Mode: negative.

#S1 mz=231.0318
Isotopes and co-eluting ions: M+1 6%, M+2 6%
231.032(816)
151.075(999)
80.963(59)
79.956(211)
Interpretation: Likely formula C9H12O5S ([M-H]-, ion C9H11O5S-). Retention 0.9 min. Collision energy 30.
Annotated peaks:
  m/z 80.963 HO3S-
  m/z 151.075 C9H11O2- (SO3 lost)
  m/z 231.032 C9H11O5S- precursor

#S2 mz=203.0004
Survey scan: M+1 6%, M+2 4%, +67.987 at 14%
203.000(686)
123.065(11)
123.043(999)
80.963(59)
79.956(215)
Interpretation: Likely formula C7H8O5S ([M-H]-, ion C7H7O5S-). Class: Organic sulfuric acids and derivatives. Retention 1.0 min. Collision energy 30.
Annotated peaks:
  m/z 80.963 HO3S-
  m/z 123.043 C7H7O2- (SO3 lost)
  m/z 203.000 C7H7O5S- precursor

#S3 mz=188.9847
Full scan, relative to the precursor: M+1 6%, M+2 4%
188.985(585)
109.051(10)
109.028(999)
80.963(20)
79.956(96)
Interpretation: Likely formula C6H6O5S ([M-H]-, ion C6H5O5S-). Retention 1.0 min. Collision energy 30.
Annotated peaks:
  m/z 109.028 C6H5O2- (SO3 lost)
  m/z 188.985 C6H5O5S- precursor
Chance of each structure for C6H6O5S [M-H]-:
  Pyrocatechol sulfate, O=S(=O)(O)Oc1ccccc1O, p=0.33
  Quinol sulfate, O=S(=O)(O)Oc1ccc(O)cc1, p=0.05
  not listed, p=0.62

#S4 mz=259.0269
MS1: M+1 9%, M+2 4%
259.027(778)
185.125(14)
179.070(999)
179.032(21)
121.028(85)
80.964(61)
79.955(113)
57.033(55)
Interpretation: Likely formula C10H12O6S ([M-H]-, ion C10H11O6S-). Retention 1.0 min. Collision energy 30.
Annotated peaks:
  m/z 57.033 C3H5O-
  m/z 80.964 HO3S-
  m/z 121.028 C7H5O2-
  m/z 179.070 C10H11O3- (SO3 lost)
  m/z 259.027 C10H11O6S- precursor
Chance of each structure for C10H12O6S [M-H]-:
  CC(=O)CCc1ccc(O)c(OS(=O)(=O)O)c1 (in silico), p=0.13
  CC(=O)CCc1ccc(OS(=O)(=O)O)c(O)c1 (in silico), p=0.10
  not listed, p=0.77

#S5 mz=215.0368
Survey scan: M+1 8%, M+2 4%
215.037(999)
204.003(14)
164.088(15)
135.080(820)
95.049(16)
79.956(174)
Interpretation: Likely formula C9H12O4S ([M-H]-, ion C9H11O4S-). Retention 1.0 min. Collision energy 30.
Annotated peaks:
  m/z 135.080 C9H11O- (SO3 lost)
  m/z 215.037 C9H11O4S- precursor
Chance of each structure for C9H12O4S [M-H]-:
  4-isopropylphenyl sulfate, CC(C)c1ccc(OS(=O)(=O)O)cc1, p=0.09
  2-ethyl-3-hydroxy-6-methylbenzenesulfonic acid, CCc1c(O)ccc(C)c1S(=O)(=O)O, p=0.07
  Cc1cc(C)c(C)c(OS(=O)(=O)O)c1 (in silico), p=0.03
  not listed, p=0.81

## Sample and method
Organism: Homo sapiens
MS platform: Thermo Q Exactive Plus Orbitrap
Time: time point 18
Method: HILIC, negative mode
Material: jejunum lumen supernatant
Sample: factor: Time point 18
Study: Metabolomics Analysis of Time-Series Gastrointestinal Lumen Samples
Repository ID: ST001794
